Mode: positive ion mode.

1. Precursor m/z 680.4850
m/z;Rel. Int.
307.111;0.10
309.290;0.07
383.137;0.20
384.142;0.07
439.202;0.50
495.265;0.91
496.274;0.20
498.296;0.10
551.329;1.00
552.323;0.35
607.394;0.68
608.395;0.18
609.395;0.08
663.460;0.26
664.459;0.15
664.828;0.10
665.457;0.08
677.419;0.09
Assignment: Composition C42H67NO4P+; not identified further. Confidence 0.94. Elutes at 446 s.
Fragment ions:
383.137: C22H24O4P+
439.202: C26H32O4P+
495.265: C30H40O4P+ loss of C12H27N
551.329: C34H48O4P+ loss of C8H19N
552.323: C33H47NO4P+ loss of C9H20
607.394: C38H56O4P+ loss of C4H11N
663.460: C42H64O4P+ loss of NH3

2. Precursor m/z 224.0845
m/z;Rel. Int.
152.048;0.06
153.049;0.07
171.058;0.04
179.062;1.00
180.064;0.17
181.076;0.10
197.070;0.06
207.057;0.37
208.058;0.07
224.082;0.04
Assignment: phenazine-1-carboxamide, NC(=O)c1cccc2nc3ccccc3nc12; C13H9N3O, [M+H]+. No standard was run. Likely class: Diazanaphthalenes. Confidence 0.94. Elutes at 189 s.
Candidates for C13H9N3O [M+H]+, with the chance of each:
phenazine-1-carboxamide, NC(=O)c1cccc2nc3ccccc3nc12, p=94%
not listed, p=6%
Fragment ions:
152.048: C11H6N+ loss of C2H4N2O
179.062: C12H7N2+ loss of CH3NO
181.076: C12H9N2+ loss of HNCO
197.070: C12H9N2O+ loss of HCN
207.057: C13H7N2O+ loss of NH3
224.082: precursor

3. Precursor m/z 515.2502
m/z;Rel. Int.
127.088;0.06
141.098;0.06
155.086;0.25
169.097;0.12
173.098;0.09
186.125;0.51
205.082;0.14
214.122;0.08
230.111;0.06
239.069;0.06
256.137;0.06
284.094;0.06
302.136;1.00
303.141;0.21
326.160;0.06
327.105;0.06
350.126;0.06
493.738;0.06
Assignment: Likely formula C21H34N6O9 ([M+H]+, ion C21H35N6O9+). Likely class: Carboxylic acids and derivatives. Confidence 0.93. Elutes at 110 s.
Candidates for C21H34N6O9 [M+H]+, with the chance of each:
CC(C)C(NC(=O)C(N)CC(N)=O)C(=O)N1CCCC1C(=O)NCC(=O)NC(CCC(=O)O)C(=O)O (in silico), p=21%
not listed, p=79%
Fragment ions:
127.088: C6H11N2O+
155.086: C12H11+
169.097: C8H13N2O2+
173.098: C12H13O+
214.122: C14H16NO+
256.137: C9H22NO7+
326.160: C16H24NO6+ loss of C5H11N5O3
350.126: C17H20NO7+ loss of C4H15N5O2

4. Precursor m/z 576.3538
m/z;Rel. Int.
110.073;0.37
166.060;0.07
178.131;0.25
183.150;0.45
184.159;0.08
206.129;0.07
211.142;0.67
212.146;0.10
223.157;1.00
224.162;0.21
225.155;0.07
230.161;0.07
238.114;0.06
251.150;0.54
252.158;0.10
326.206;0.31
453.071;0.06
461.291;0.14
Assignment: Likely formula C28H45N7O6 ([M+H]+, ion C28H46N7O6+). Likely class: Polypeptides. Confidence 0.96. Elutes at 160 s.
Candidates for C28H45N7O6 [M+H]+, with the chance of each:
CC(C)CC(NC(=O)C1CCCN1C(=O)C(CC(C)C)NC(=O)C(N)Cc1cnc[nH]1)C(=O)N1CCCC1C(=O)O, p=30%
CCC(C)C(NC(=O)C1CCCN1C(=O)C(NC(=O)C(N)Cc1cnc[nH]1)C(C)CC)C(=O)N1CCCC1C(=O)O (in silico), p=4%
CCC(C)C(NC(=O)C(N)Cc1cnc[nH]1)C(=O)N1CCCC1C(=O)NC(CC(C)C)C(=O)N1CCCC1C(=O)O (in silico), p=3%
not listed, p=63%
Fragment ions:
166.060: C7H8N3O2+
178.131: C5H16N5O2+
183.150: C10H19N2O+
206.129: C11H16N3O+
225.155: C7H21N4O4+
230.161: C9H20N5O2+
238.114: C6H16N5O5+

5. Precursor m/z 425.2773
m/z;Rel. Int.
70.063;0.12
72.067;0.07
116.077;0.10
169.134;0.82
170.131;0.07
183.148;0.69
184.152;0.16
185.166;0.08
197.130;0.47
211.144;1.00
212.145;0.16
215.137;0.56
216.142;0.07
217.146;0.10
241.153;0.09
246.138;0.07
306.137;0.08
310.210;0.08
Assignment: Likely formula C21H36N4O5 ([M+H]+, ion C21H37N4O5+). Confidence 0.93. Elutes at 148 s.
Candidates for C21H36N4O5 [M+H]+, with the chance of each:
CC(C)CC(N)C(=O)N1CCCC1C(=O)NC(C(=O)N1CCCC1C(=O)O)C(C)C (in silico), p=14%
CCC(C)C(N)C(=O)N1CCCC1C(=O)NC(C(=O)N1CCCC1C(=O)O)C(C)C (in silico), p=4%
not listed, p=82%
Fragment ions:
169.134: C9H17N2O+
183.148: C10H19N2O+
185.166: C10H21N2O+
211.144: C11H19N2O2+
215.137: C10H19N2O3+
310.210: C16H28N3O3+ loss of C5H9NO2

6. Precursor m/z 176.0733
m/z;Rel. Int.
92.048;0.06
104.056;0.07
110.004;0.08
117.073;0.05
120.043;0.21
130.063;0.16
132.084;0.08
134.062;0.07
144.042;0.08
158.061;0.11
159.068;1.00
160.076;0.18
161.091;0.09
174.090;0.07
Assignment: Likely formula C10H9NO2 ([M+H]+, ion C10H10NO2+). Confidence 0.96. Elutes at 140 s.
Candidates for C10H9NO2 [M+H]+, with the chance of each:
Cc1cc(O)c2ccccc2[n+]1[O-] (in silico), p=18%
not listed, p=82%
Fragment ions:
92.048: C6H6N+ loss of C4H4O2
120.043: C7H6NO+ loss of C3H4O
158.061: C10H8NO+ loss of H2O

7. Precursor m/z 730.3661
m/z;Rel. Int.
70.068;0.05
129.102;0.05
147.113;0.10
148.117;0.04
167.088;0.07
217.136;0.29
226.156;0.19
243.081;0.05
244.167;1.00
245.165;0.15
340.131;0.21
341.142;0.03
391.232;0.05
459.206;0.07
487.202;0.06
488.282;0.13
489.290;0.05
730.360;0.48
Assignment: Likely formula C35H51N7O8S ([M+H]+, ion C35H52N7O8S+). Likely class: Polypeptides. Confidence 0.97. Elutes at 160 s.
Candidates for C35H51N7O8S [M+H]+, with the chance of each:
CSCCC(NC(=O)C1CCC(=O)N1)C(=O)N1CCCC1C(=O)NC(Cc1ccccc1)C(=O)N1CCCC1C(=O)NC(CCCCN)C(=O)O (in silico), p=22%
not listed, p=78%
Fragment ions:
129.102: C6H13N2O+
147.113: C6H15N2O2+
245.165: C15H21N2O+
730.360: precursor

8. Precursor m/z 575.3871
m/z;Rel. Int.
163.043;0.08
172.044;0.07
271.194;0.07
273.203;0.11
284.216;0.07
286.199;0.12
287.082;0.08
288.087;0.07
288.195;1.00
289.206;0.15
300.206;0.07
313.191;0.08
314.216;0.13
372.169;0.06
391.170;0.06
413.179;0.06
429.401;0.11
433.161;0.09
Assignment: Likely formula C18H25NO2 ([2M+H]+, ion C36H51N2O4+). Another ion of the same compound would help confirm this. Confidence 0.90. Elutes at 276 s.
Fragment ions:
273.203: C15H29O4+
286.199: C15H28NO4+
287.082: C18H11N2O2+
288.195: C18H26NO2+
391.170: C23H23N2O4+ loss of C13H28

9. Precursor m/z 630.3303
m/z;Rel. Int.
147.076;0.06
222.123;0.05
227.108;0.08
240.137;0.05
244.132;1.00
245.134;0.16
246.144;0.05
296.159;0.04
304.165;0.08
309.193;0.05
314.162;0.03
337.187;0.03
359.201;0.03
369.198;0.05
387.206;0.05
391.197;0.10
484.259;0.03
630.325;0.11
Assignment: Likely formula C30H43N7O8 ([M+H]+, ion C30H44N7O8+). Confidence 0.94. Elutes at 135 s.
Candidates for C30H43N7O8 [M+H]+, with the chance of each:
NCCCCC(NC(=O)C1CCC(=O)N1)C(=O)NC(Cc1ccccc1)C(=O)N1CCCC1C(=O)NC(CCC(N)=O)C(=O)O (in silico), p=23%
not listed, p=77%
Fragment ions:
147.076: C5H11N2O3+
222.123: C11H16N3O2+
240.137: C16H18NO+
304.165: C16H22N3O3+
630.325: precursor

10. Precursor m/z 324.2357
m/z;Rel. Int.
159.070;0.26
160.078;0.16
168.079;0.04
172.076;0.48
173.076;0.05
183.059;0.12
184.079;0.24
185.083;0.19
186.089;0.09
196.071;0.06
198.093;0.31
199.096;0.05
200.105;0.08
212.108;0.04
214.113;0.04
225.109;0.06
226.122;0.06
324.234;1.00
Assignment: Composition C22H30NO+; not identified further. Likely class: Quinolines and derivatives. Confidence 1.00. Elutes at 307 s.
Fragment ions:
168.079: C12H10N+ loss of C10H20O
172.076: C11H10NO+ loss of C11H20
198.093: C13H12NO+ loss of C9H18
200.105: C13H14NO+ loss of C9H16
212.108: C14H14NO+ loss of C8H16
226.122: C15H16NO+ loss of C7H14
324.234: precursor

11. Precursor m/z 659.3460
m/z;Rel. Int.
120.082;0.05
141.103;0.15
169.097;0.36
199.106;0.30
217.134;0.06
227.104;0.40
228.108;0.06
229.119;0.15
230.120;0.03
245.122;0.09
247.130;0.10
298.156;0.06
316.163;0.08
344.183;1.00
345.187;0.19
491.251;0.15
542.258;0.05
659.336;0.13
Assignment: Likely formula C32H46N6O9 ([M+H]+, ion C32H47N6O9+). Likely class: Carboxylic acids and derivatives. Confidence 0.98. Elutes at 162 s.
Candidates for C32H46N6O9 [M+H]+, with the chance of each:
CC(N)C(=O)N1CCCC1C(=O)NC(Cc1ccccc1)C(=O)N1CCCC1C(=O)NC(CCC(=O)O)C(=O)NC(C(=O)O)C(C)C (in silico), p=22%
not listed, p=78%
Fragment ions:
120.082: C8H10N+
141.103: C7H13N2O+
169.097: C8H13N2O2+
217.134: C13H17N2O+
542.258: C27H36N5O7+ loss of C5H11NO2
659.336: precursor

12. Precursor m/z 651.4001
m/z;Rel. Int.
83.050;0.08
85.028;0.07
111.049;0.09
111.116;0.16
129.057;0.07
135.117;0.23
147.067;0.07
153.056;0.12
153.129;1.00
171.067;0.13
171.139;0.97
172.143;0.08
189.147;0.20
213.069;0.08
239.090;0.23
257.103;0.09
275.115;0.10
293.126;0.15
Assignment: Composition C32H59O13+; not identified further. Confidence 1.00. Elutes at 295 s.
Fragment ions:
83.050: C5H7O+
85.028: C4H5O2+
111.116: C8H15+
135.117: C10H15+
147.067: C6H11O4+
153.056: C8H9O3+
153.129: C10H17O+
171.067: C8H11O4+
171.139: C10H19O2+
189.147: C10H21O3+
213.069: C17H9+
239.090: C12H15O5+
257.103: C12H17O6+
275.115: C12H19O7+
293.126: C12H21O8+

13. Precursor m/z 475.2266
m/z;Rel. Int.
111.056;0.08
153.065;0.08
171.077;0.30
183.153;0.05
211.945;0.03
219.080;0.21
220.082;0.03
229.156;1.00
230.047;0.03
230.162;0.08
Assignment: Composition C20H35N4O7S+; not identified further. Confidence 1.00. Elutes at 147 s.
Fragment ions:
111.056: C5H7N2O+
153.065: C7H9N2O2+
171.077: C7H11N2O3+

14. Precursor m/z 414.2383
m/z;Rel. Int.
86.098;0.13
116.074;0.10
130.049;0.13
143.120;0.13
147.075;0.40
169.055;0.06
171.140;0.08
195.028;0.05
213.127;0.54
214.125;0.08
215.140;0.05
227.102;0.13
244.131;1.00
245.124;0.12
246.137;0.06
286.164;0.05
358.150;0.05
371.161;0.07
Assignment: Likely formula C18H31N5O6 ([M+H]+, ion C18H32N5O6+). Likely class: Polypeptides. Confidence 0.93. Elutes at 115 s.
Candidates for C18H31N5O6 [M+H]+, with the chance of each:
CCC(C)C(NC(=O)CN)C(=O)N1CCCC1C(=O)NC(CCC(N)=O)C(=O)O (in silico), p=12%
CC(C)CC(NC(=O)CN)C(=O)N1CCCC1C(=O)NC(CCC(N)=O)C(=O)O (in silico), p=8%
not listed, p=80%
Fragment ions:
86.098: C5H12N+
130.049: C5H8NO3+
171.140: C10H19O2+
195.028: C9H7O5+
213.127: C15H17O+
214.125: C14H16NO+
215.140: C10H19N2O3+ loss of C8H13N3O3
227.102: C10H15N2O4+ loss of C8H17N3O2
245.124: C9H17N4O4+ loss of C9H15NO2

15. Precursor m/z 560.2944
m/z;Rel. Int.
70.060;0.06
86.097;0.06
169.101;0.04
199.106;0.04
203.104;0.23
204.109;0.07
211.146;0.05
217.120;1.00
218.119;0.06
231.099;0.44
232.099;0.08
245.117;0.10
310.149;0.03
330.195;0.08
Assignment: Likely formula C24H41N5O10 ([M+H]+, ion C24H42N5O10+). Confidence 0.94. Elutes at 129 s.
Candidates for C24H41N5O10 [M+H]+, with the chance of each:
CCC(C)C(NC(=O)C(CCC(=O)O)NC(=O)C(N)C(C)O)C(=O)N1CCCC1C(=O)NC(C(=O)O)C(C)O (in silico), p=12%
CC(C)CC(NC(=O)C(CCC(=O)O)NC(=O)C(N)C(C)O)C(=O)N1CCCC1C(=O)NC(C(=O)O)C(C)O (in silico), p=7%
not listed, p=81%
Fragment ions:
86.097: C5H12N+
203.104: C8H15N2O4+
218.119: C13H16NO2+
245.117: C15H17O3+

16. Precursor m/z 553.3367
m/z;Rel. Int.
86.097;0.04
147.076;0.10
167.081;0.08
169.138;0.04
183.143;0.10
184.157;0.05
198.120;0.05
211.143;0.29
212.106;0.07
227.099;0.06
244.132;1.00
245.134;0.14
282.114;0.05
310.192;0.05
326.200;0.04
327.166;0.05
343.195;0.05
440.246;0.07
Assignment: Likely formula C26H44N6O7 ([M+H]+, ion C26H45N6O7+). Confidence 0.94. Elutes at 129 s.
Candidates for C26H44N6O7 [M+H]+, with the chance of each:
CC(C)CC(N)C(=O)N1CCCC1C(=O)NC(C(=O)N1CCCC1C(=O)NC(CCC(N)=O)C(=O)O)C(C)C, p=30%
CCC(C)C(N)C(=O)N1CCCC1C(=O)NC(C(=O)N1CCCC1C(=O)NC(CCC(N)=O)C(=O)O)C(C)C (in silico), p=8%
not listed, p=62%
Fragment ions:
86.097: C5H12N+
147.076: C5H11N2O3+
167.081: C8H11N2O2+
211.143: C11H19N2O2+
212.106: C14H14NO+
227.099: C5H15N4O6+
282.114: C17H16NO3+
440.246: C20H34N5O6+ loss of C6H11NO

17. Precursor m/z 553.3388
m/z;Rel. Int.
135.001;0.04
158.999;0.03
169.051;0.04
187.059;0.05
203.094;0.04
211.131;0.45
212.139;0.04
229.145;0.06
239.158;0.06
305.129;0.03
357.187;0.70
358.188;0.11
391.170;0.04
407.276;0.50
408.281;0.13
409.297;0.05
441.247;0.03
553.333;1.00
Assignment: Likely formula C28H50O9 ([M+Na]+, ion C28H50NaO9+). Likely class: Fatty Acyls. Confidence 0.94. Elutes at 336 s.
Candidates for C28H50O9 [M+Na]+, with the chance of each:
CCCCCCC=CCC(CC(=O)OC(CCCCCCC)CC(=O)O)OC1OC(C)C(O)C(O)C1O, p=12%
CCCCCCCC=CC(CC(=O)O)OC(=O)CC(CCCCCCC)OC1OC(C)C(O)C(O)C1O (in silico), p=11%
not listed, p=77%
Fragment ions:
169.051: C8H9O4+
229.145: C12H21O4+
407.276: C22H40NaO5+ loss of C6H10O4
409.297: C24H41O5+ loss of C4H9NaO4
553.333: precursor

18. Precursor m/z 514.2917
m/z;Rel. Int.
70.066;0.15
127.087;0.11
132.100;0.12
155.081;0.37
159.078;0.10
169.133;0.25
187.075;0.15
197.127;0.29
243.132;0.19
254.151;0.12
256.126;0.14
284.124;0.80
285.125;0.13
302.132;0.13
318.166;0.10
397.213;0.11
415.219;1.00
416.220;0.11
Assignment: Likely formula C23H39N5O8 ([M+H]+, ion C23H40N5O8+). Confidence 0.93. Elutes at 137 s.
Fragment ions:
70.066: C4H8N+
127.087: C6H11N2O+
155.081: C7H11N2O2+
159.078: C6H11N2O3+
169.133: C9H17N2O+
187.075: C12H11O2+
197.127: C10H17N2O2+
254.151: C12H20N3O3+
256.126: C6H18N5O6+
284.124: C12H18N3O5+
318.166: C13H24N3O6+ loss of C10H16N2O2
415.219: C18H31N4O7+ loss of C5H9NO

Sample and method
Organism: Pseudomonas aeruginosa
Mass spectrometer: microTOF LC
Study design: A full P. aeruginosa PA14 transposon mutant library was grown in plates and extracted with ethyl acetate/methanol. Extracts were analyzed by LC-MS/MS to link individual gene disruptions to changes in metabolite production.
Run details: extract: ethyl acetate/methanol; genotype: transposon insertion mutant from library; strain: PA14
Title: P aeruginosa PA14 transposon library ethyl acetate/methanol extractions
